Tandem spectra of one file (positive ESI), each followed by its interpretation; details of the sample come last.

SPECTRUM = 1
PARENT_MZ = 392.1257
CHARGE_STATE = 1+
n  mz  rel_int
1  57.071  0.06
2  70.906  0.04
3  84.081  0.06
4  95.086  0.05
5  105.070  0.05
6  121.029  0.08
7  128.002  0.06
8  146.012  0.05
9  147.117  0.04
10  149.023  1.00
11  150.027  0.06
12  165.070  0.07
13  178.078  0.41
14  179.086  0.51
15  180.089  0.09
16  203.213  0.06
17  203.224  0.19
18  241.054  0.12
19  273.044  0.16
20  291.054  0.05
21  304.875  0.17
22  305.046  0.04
Composition C21H23KNO4+; not identified further. Another ion of the same compound would help confirm this. (p = 0.94). RT 668 s. Collision energy 55.
Annotated peaks: 57.071 = C4H9+; 84.081 = C5H10N+; 95.086 = C7H11+; 105.070 = C8H9+; 121.029 = C7H5O2+; 147.117 = C11H15+; 149.023 = C8H5O3+; 165.070 = C13H9+; 178.078 = C14H10+•; 179.086 = C14H11+

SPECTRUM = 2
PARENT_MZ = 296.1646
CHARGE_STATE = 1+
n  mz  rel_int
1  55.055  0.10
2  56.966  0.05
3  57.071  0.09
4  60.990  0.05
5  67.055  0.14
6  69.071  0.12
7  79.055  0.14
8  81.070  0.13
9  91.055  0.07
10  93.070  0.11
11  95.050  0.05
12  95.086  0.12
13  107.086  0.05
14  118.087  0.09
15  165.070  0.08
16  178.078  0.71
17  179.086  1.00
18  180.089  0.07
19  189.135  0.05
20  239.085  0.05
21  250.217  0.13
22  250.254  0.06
Composition C19H22NO2+; not identified further. (p = 0.98). RT 669 s. Collision energy 55.
Annotated peaks: 55.055 = C4H7+; 57.071 = C4H9+; 67.055 = C5H7+; 69.071 = C5H9+; 79.055 = C6H7+; 81.070 = C6H9+; 91.055 = C7H7+; 93.070 = C7H9+; 95.050 = C6H7O+; 95.086 = C7H11+; 107.086 = C8H11+; 118.087 = C5H12NO2+; 165.070 = C13H9+; 178.078 = C14H10+•; 179.086 = C14H11+

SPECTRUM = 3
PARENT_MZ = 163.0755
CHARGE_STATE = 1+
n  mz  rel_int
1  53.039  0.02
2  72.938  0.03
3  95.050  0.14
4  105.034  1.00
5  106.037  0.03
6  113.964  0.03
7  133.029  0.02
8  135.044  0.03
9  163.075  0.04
Composition C10H11O2+; not identified further. (p = 1.00). RT 672 s. Collision energy 55.
Annotated peaks: 95.050 = C6H7O+; 105.034 = C7H5O+; 163.075 = precursor

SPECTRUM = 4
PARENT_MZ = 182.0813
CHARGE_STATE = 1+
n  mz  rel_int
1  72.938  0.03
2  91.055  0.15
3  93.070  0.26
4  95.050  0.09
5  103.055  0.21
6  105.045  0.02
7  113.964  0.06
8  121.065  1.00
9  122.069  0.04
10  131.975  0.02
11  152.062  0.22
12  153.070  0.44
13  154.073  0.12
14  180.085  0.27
Composition C9H12NO3+; not identified further. (p = 1.00). RT 676 s. Collision energy 55.
Annotated peaks: 91.055 = C7H7+; 93.070 = C7H9+; 95.050 = C6H7O+; 103.055 = C8H7+; 121.065 = C8H9O+

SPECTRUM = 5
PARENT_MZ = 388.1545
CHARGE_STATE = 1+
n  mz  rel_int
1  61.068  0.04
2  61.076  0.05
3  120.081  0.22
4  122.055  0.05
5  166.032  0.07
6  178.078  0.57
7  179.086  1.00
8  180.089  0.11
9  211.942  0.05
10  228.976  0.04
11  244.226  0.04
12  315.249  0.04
Ion C24H22NO4+, likely [M+H]+ of C24H21NO4; structure open. (p = 0.98). RT 676 s. Collision energy 55.
Annotated peaks: 120.081 = C8H10N+; 178.078 = C14H10+•; 179.086 = C14H11+
Chance of each structure for C24H21NO4 [M+H]+: 0.50 Fmoc-phenylalanine, O=C(NC(Cc1ccccc1)C(=O)O)OCC1c2ccccc2-c2ccccc21; 0.05 CN(C(=O)OCC1c2ccccc2-c2ccccc21)C(C(=O)O)c1ccccc1; 0.05 O=C(NCC(C(=O)O)c1ccccc1)OCC1c2ccccc2-c2ccccc21; 0.40 other

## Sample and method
Source: Bacteroides fragilis
Mass spectrometer: Thermo Q-Exactive HF
Treatment: 13C-labelled inulin tracer
Material: microbial cells
Time: 24 h
Strain: ATCC 25285
Method: Fmoc-derivatization-LC-HRMS
Study: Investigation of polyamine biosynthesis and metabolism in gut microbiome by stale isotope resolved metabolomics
